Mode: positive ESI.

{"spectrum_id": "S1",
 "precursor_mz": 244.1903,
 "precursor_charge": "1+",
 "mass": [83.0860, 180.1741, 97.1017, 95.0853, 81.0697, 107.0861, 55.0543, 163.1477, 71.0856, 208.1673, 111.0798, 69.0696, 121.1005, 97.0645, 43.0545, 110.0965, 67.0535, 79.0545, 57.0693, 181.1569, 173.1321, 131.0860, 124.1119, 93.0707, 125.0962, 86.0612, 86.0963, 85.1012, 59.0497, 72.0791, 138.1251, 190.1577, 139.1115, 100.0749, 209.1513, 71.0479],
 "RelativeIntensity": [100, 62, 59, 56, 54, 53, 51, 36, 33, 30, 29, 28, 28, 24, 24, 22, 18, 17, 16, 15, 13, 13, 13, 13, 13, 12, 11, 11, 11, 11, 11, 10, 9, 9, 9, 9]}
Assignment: Ion C13H26NO3+, likely [M+H]+ of C13H25NO3; structure open. Class: Fatty Acyls. Confidence 0.95.
Peaks: m/z 190.1577 C13H20N+ loss of 3 H2O; m/z 180.1741 C12H22N+ loss of CH2O2 + H2O; m/z 173.1321 C13H17+ loss of H9NO3; m/z 163.1477 C12H19+ loss of CH7NO3; m/z 139.1115 C9H15O+; m/z 131.0860 C10H11+; m/z 125.0962 C8H13O+; m/z 124.1119 C8H14N+; m/z 121.1005 C9H13+; m/z 111.0798 C7H11O+; m/z 110.0965 C7H12N+; m/z 107.0861 C8H11+; m/z 100.0749 C5H10NO+; m/z 97.1017 C7H13+; m/z 97.0645 C6H9O+; m/z 95.0853 C7H11+; m/z 86.0963 C5H12N+; m/z 85.1012 C6H13+; m/z 83.0860 C6H11+; m/z 81.0697 C6H9+; m/z 79.0545 C6H7+; m/z 71.0856 C5H11+; m/z 69.0696 C5H9+; m/z 67.0535 C5H7+; m/z 59.0497 C3H7O+; m/z 57.0693 C4H9+; m/z 55.0543 C4H7+; m/z 43.0545 C3H7+
Possible structures for C13H25NO3 [M+H]+ (probability): 0.14 13-amino-13-oxotridecanoic acid, NC(=O)CCCCCCCCCCCC(=O)O (in silico); 0.86 other

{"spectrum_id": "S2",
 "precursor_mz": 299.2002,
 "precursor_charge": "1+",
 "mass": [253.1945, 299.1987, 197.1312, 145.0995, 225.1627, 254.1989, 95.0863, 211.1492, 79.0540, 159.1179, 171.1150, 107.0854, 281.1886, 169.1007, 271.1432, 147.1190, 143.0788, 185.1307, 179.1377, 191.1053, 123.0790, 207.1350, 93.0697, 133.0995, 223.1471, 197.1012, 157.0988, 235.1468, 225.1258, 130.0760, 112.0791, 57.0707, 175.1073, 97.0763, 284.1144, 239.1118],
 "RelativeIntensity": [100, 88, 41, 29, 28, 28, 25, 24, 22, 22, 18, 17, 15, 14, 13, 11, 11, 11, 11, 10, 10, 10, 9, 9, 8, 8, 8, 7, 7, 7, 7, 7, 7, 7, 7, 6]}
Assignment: The ion is C20H27O2+. Confidence 0.99.
Peaks: m/z 299.1987 C20H27O2+ precursor; m/z 281.1886 C20H25O+ loss of H2O; m/z 253.1945 C19H25+ loss of CH2O2; m/z 235.1468 C18H19+ loss of C2H8O2; m/z 225.1627 C17H21+ loss of C3H6O2; m/z 223.1471 C17H19+ loss of C3H8O2; m/z 197.1312 C15H17+; m/z 191.1053 C12H15O2+; m/z 169.1007 C13H13+; m/z 107.0854 C8H11+; m/z 95.0863 C7H11+; m/z 93.0697 C7H9+; m/z 79.0540 C6H7+; m/z 57.0707 C4H9+

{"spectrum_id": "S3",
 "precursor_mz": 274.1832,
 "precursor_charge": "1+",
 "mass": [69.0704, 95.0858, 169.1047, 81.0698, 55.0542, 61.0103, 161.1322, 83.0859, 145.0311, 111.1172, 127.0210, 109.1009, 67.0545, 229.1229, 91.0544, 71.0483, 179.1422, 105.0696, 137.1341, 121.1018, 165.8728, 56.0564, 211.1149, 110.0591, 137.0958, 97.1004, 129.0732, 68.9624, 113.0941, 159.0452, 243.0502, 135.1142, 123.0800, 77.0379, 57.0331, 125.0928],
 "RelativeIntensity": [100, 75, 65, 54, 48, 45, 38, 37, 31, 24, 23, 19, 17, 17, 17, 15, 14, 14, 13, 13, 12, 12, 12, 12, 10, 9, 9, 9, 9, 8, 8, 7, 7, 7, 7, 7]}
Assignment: The ion is C14H28NO2S+. Confidence 0.99.
Peaks: m/z 211.1149 C12H19OS+ loss of C2H9NO; m/z 179.1422 C12H19O+ loss of C2H9NOS; m/z 169.1047 C10H17S+; m/z 161.1322 C12H17+; m/z 145.0311 C6H9O2S+; m/z 137.0958 C9H13O+; m/z 129.0732 C7H13S+; m/z 127.0210 C6H7OS+; m/z 123.0800 C8H11O+; m/z 121.1018 C9H13+; m/z 111.1172 C8H15+; m/z 110.0591 C6H8NO+; m/z 109.1009 C8H13+; m/z 105.0696 C8H9+; m/z 97.1004 C7H13+; m/z 95.0858 C7H11+; m/z 91.0544 C7H7+; m/z 83.0859 C6H11+; m/z 81.0698 C6H9+; m/z 77.0379 C6H5+; m/z 71.0483 C4H7O+; m/z 69.0704 C5H9+; m/z 67.0545 C5H7+; m/z 61.0103 C2H5S+; m/z 57.0331 C3H5O+; m/z 55.0542 C4H7+

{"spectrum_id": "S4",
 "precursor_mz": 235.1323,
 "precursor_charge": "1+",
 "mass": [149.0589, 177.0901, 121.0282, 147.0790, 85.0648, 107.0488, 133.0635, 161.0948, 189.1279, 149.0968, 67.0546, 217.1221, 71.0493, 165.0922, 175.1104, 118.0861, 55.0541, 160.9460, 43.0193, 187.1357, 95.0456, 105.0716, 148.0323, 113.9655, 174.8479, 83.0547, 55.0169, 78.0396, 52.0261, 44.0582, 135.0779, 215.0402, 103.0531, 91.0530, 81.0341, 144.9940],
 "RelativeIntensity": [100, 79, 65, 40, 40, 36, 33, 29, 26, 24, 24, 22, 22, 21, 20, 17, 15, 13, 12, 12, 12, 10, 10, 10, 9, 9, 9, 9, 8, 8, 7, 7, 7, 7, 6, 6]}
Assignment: Ion C14H19O3+, likely [M+H]+ of C14H18O3; structure open. Class: Organooxygen compounds. Confidence 0.90.
Peaks: m/z 217.1221 C14H17O2+ loss of H2O; m/z 189.1279 C13H17O+ loss of CH2O2; m/z 177.0901 C11H13O2+ loss of C3H6O; m/z 175.1104 C12H15O+ loss of C2H4O2; m/z 161.0948 C11H13O+ loss of C3H6O2; m/z 149.0589 C9H9O2+ loss of C5H10O; m/z 121.0282 C7H5O2+; m/z 107.0488 C7H7O+; m/z 103.0531 C8H7+; m/z 91.0530 C7H7+; m/z 85.0648 C5H9O+; m/z 81.0341 C5H5O+; m/z 71.0493 C4H7O+; m/z 67.0546 C5H7+; m/z 55.0541 C4H7+; m/z 55.0169 C3H3O+
Possible structures for C14H18O3 [M+H]+ (probability): 0.47 1-(4-ethoxyphenyl)hexane-1,5-dione, CCOc1ccc(C(=O)CCCC(C)=O)cc1; 0.53 other

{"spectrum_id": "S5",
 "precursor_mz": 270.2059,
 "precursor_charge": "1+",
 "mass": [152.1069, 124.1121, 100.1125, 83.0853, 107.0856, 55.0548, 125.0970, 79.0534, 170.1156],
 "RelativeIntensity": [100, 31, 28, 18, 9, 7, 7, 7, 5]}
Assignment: Ion C15H28NO3+, likely [M+H]+ of C15H27NO3; structure open. Confidence 0.92.
Peaks: m/z 152.1069 C9H14NO+; m/z 124.1121 C8H14N+; m/z 107.0856 C8H11+; m/z 100.1125 C6H14N+; m/z 83.0853 C6H11+; m/z 79.0534 C6H7+; m/z 55.0548 C4H7+

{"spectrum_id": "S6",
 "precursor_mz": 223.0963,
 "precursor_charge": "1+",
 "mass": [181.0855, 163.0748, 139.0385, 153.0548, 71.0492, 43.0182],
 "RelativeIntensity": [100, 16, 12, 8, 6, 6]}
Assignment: The ion is C12H15O4+. Class: Fatty Acyls. Confidence 1.00.
Peaks: m/z 181.0855 C10H13O3+ loss of C2H2O; m/z 163.0748 C10H11O2+ loss of C2H4O2; m/z 153.0548 C8H9O3+ loss of C4H6O; m/z 139.0385 C7H7O3+ loss of C5H8O; m/z 71.0492 C4H7O+; m/z 43.0182 C2H3O+

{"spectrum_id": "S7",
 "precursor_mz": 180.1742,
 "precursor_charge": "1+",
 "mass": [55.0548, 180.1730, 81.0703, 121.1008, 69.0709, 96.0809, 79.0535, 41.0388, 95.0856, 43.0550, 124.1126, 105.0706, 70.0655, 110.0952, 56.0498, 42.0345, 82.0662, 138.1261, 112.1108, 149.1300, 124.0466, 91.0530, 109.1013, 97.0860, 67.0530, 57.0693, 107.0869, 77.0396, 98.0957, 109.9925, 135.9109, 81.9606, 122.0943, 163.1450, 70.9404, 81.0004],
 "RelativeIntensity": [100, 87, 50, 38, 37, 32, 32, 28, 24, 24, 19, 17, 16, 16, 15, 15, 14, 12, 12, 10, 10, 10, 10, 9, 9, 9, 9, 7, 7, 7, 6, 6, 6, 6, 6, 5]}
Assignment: The ion is C12H22N+. Confidence 0.99.
Peaks: m/z 180.1730 C12H22N+ precursor; m/z 124.1126 C8H14N+ loss of C4H8; m/z 121.1008 C9H13+ loss of C3H9N; m/z 112.1108 C7H14N+ loss of C5H8; m/z 110.0952 C7H12N+ loss of C5H10; m/z 109.1013 C8H13+ loss of C4H9N; m/z 98.0957 C6H12N+ loss of C6H10; m/z 96.0809 C6H10N+ loss of C6H12; m/z 95.0856 C7H11+ loss of C5H11N; m/z 81.0703 C6H9+ loss of C6H13N; m/z 79.0535 C6H7+; m/z 70.0655 C4H8N+; m/z 57.0693 C4H9+; m/z 56.0498 C3H6N+; m/z 55.0548 C4H7+; m/z 43.0550 C3H7+; m/z 42.0345 C2H4N+; m/z 41.0388 C3H5+

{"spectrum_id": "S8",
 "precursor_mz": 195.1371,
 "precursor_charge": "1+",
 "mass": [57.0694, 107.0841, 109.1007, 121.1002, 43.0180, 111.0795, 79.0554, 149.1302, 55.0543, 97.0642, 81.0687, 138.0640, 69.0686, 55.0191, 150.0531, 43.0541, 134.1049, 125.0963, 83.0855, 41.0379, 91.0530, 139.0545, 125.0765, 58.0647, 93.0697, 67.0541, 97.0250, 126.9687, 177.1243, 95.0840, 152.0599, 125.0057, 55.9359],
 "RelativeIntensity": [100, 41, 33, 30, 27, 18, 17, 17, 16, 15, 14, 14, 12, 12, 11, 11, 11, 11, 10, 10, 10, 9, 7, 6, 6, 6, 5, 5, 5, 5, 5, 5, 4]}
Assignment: The ion is C12H19O2+. Confidence 0.94.
Peaks: m/z 125.0963 C8H13O+ loss of C4H6O; m/z 121.1002 C9H13+ loss of C3H6O2; m/z 111.0795 C7H11O+ loss of C5H8O; m/z 109.1007 C8H13+ loss of C4H6O2; m/z 97.0642 C6H9O+ loss of C6H10O; m/z 93.0697 C7H9+; m/z 91.0530 C7H7+; m/z 83.0855 C6H11+; m/z 81.0687 C6H9+; m/z 67.0541 C5H7+; m/z 57.0694 C4H9+; m/z 55.0543 C4H7+; m/z 43.0541 C3H7+; m/z 43.0180 C2H3O+; m/z 41.0379 C3H5+

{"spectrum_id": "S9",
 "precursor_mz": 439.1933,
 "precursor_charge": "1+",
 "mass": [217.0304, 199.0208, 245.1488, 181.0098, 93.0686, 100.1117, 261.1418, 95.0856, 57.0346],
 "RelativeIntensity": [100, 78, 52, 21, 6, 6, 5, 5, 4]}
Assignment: Ion C20H32NaO9+, likely [M+Na]+ of C20H32O9; structure open. Confidence 0.94.
Peaks: m/z 217.0304 C6H10NaO7+; m/z 199.0208 C6H8NaO6+; m/z 181.0098 C6H6NaO5+; m/z 95.0856 C7H11+

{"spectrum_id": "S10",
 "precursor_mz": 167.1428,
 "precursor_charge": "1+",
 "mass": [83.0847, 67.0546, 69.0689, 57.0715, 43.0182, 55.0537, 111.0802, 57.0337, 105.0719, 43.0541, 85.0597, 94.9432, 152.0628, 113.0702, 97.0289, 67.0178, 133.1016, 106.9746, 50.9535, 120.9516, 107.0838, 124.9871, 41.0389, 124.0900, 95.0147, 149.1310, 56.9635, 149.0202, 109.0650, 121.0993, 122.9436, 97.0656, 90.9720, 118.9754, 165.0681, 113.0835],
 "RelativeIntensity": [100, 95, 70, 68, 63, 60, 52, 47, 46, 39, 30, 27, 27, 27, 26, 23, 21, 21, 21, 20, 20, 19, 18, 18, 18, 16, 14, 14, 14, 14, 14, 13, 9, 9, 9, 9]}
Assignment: The ion is C11H19O+. Confidence 0.96.
Peaks: m/z 133.1016 C10H13+ loss of CH6O; m/z 111.0802 C7H11O+ loss of C4H8; m/z 109.0650 C7H9O+ loss of C4H10; m/z 83.0847 C6H11+ loss of C5H8O; m/z 69.0689 C5H9+ loss of C6H10O; m/z 67.0546 C5H7+; m/z 67.0178 C4H3O+; m/z 57.0337 C3H5O+; m/z 55.0537 C4H7+; m/z 43.0541 C3H7+; m/z 43.0182 C2H3O+; m/z 41.0389 C3H5+

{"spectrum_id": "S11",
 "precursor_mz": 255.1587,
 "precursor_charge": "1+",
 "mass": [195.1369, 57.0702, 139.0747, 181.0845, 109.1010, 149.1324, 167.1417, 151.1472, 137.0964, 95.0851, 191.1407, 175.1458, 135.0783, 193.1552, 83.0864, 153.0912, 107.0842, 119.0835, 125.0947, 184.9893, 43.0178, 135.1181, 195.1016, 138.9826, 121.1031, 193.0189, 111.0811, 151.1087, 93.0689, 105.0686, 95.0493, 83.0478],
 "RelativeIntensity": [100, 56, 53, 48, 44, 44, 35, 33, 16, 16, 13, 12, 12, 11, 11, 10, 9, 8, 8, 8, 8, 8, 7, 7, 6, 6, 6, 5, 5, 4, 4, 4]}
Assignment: The ion is C14H23O4+. Confidence 0.99.
Peaks: m/z 195.1369 C12H19O2+ loss of C2H4O2; m/z 195.1016 C11H15O3+ loss of C3H8O; m/z 167.1417 C11H19O+ loss of C3H4O3; m/z 153.0912 C9H13O2+; m/z 151.1472 C11H19+; m/z 149.1324 C11H17+; m/z 139.0747 C8H11O2+; m/z 137.0964 C9H13O+; m/z 111.0811 C7H11O+; m/z 109.1010 C8H13+; m/z 95.0851 C7H11+; m/z 95.0493 C6H7O+; m/z 93.0689 C7H9+; m/z 57.0702 C4H9+; m/z 43.0178 C2H3O+

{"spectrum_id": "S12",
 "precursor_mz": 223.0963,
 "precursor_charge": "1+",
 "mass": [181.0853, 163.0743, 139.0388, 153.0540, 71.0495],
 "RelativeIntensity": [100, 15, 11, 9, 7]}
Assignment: The ion is C12H15O4+. Class: Fatty Acyls. Confidence 1.00.
Peaks: m/z 181.0853 C10H13O3+ loss of C2H2O; m/z 163.0743 C10H11O2+ loss of C2H4O2; m/z 153.0540 C8H9O3+ loss of C4H6O; m/z 139.0388 C7H7O3+ loss of C5H8O; m/z 71.0495 C4H7O+

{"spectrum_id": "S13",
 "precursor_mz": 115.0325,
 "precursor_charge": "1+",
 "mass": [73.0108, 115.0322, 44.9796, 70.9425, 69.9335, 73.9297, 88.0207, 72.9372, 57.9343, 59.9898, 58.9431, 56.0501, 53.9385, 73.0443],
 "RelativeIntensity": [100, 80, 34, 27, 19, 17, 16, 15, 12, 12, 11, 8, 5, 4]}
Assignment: Ion C4H7N2S+, likely [M+H]+ of C4H6N2S; structure open. Confidence 0.98.
Peaks: m/z 115.0322 C4H7N2S+ precursor; m/z 88.0207 C3H6NS+ loss of HCN; m/z 73.0108 C3H5S+ loss of CH2N2; m/z 59.9898 CH2NS+ loss of C3H5N; m/z 56.0501 C3H6N+ loss of CHNS; m/z 44.9796 CHS+ loss of C3H6N2
Possible structures for C4H6N2S [M+H]+ (probability): 0.25 4-methyl-1,3-thiazol-2-amine, Cc1csc(N)n1; 0.14 5-methyl-1,3-thiazol-2-amine, Cc1cnc(N)s1; 0.61 other

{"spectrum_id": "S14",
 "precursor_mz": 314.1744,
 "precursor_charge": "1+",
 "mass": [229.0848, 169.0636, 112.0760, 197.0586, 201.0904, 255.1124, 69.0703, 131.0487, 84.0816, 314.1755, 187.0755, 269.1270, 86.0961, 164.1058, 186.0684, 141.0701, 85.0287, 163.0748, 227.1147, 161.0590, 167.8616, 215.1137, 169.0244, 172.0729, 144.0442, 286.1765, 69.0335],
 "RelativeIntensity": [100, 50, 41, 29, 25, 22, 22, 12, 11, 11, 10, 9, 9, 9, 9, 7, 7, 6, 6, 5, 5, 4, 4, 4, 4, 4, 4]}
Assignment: The ion is C19H24NO3+. Class: Phenols. Confidence 1.00.
Peaks: m/z 314.1755 C19H24NO3+ precursor; m/z 229.0848 C14H13O3+ loss of C5H11N; m/z 201.0904 C13H13O2+; m/z 197.0586 C13H9O2+; m/z 187.0755 C12H11O2+; m/z 169.0636 C12H9O+; m/z 164.1058 C10H14NO+; m/z 163.0748 C10H11O2+; m/z 161.0590 C10H9O2+; m/z 144.0442 C9H6NO+; m/z 141.0701 C11H9+; m/z 131.0487 C9H7O+; m/z 112.0760 C6H10NO+; m/z 86.0961 C5H12N+; m/z 85.0287 C4H5O2+; m/z 69.0703 C5H9+; m/z 69.0335 C4H5O+

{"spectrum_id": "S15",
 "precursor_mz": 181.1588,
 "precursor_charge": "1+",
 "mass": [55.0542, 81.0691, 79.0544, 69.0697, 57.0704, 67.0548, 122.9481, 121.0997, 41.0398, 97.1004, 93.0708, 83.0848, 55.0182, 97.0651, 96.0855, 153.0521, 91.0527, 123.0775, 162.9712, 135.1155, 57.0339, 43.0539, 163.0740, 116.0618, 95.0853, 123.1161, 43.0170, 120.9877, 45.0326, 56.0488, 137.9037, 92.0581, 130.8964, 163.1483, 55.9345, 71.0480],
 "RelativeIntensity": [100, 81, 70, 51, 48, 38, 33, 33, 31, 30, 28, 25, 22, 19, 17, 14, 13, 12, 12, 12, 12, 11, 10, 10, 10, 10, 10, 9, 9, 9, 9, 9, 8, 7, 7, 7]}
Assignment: The ion is C12H21O+. Confidence 1.00.
Peaks: m/z 163.1483 C12H19+ loss of H2O; m/z 135.1155 C10H15+ loss of C2H6O; m/z 123.1161 C9H15+ loss of C3H6O; m/z 97.1004 C7H13+ loss of C5H8O; m/z 97.0651 C6H9O+ loss of C6H12; m/z 95.0853 C7H11+ loss of C5H10O; m/z 83.0848 C6H11+ loss of C6H10O; m/z 81.0691 C6H9+; m/z 79.0544 C6H7+; m/z 71.0480 C4H7O+; m/z 69.0697 C5H9+; m/z 67.0548 C5H7+; m/z 57.0704 C4H9+; m/z 57.0339 C3H5O+; m/z 55.0542 C4H7+; m/z 55.0182 C3H3O+; m/z 45.0326 C2H5O+; m/z 43.0539 C3H7+; m/z 43.0170 C2H3O+

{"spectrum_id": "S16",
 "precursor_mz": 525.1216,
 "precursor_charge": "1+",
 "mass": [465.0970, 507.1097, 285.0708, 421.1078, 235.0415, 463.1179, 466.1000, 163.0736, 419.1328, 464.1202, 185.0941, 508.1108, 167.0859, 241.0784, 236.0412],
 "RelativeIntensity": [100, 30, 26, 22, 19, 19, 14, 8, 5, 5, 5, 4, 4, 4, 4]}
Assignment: Formula only (level 4): C17H17FN10O9, [M+H]+.
Peaks: m/z 507.1097 C17H16FN10O8+ loss of H2O; m/z 465.0970 C15H15N9O9+•; m/z 419.1328 C15H16FN10O4+; m/z 285.0708 C11H13N2O7+; m/z 185.0941 C6H10FN6+

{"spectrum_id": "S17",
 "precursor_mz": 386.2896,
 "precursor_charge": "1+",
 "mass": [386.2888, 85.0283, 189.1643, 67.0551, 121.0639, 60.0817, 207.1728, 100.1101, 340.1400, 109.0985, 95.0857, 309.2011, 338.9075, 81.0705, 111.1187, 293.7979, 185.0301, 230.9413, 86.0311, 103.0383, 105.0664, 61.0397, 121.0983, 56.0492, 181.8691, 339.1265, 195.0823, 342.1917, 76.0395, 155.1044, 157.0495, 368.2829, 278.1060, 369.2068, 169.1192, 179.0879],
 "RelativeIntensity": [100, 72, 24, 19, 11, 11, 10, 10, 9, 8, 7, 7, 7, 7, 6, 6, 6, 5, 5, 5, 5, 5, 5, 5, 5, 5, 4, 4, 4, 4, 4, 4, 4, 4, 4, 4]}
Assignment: Fragments are those of a acylcarnitine. Mass fits CAR 14:1;O, C21H39NO5, as [M+H]+. The places of the oxygens and of any double bond are not determined.
Peaks: m/z 386.2888 C21H40NO5+ precursor; m/z 189.1643 C14H21+; m/z 157.0495 C7H9O4+; m/z 121.0639 C8H9O+; m/z 103.0383 C4H7O3+; m/z 95.0857 C7H11+; m/z 85.0283 C4H5O2+; m/z 81.0705 C6H9+; m/z 76.0395 C2H6NO2+; m/z 56.0492 C3H6N+

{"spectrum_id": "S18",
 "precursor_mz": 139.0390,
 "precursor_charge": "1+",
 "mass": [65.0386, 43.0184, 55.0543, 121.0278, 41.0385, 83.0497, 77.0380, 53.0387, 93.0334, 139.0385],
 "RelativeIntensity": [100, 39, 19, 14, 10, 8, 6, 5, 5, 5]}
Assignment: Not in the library, but it fragments like 4-hydroxy-3,5,6-trimethyl-2H-pyran-2-one (Cc1oc(=O)c(C)c(O)c1C) offset by -16.0313 = -CH4. Ion C7H7O3+, neutral C7H6O3. The formula is firmer than the structure.
Peaks: m/z 139.0385 C7H7O3+ precursor; m/z 93.0334 C6H5O+ loss of CH2O2; m/z 83.0497 C5H7O+ loss of C2O2; m/z 65.0386 C5H5+ loss of C2H2O3; m/z 55.0543 C4H7+ loss of C3O3; m/z 53.0387 C4H5+ loss of C3H2O3; m/z 43.0184 C2H3O+ loss of C5H4O2; m/z 41.0385 C3H5+ loss of C4H2O3

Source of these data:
Organism or sample type: Homo sapiens
Acquired on: 6545 Q-TOF LC/MS
Study: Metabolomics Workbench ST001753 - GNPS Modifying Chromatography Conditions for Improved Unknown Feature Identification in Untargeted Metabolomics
Tags: GNPS
MassIVE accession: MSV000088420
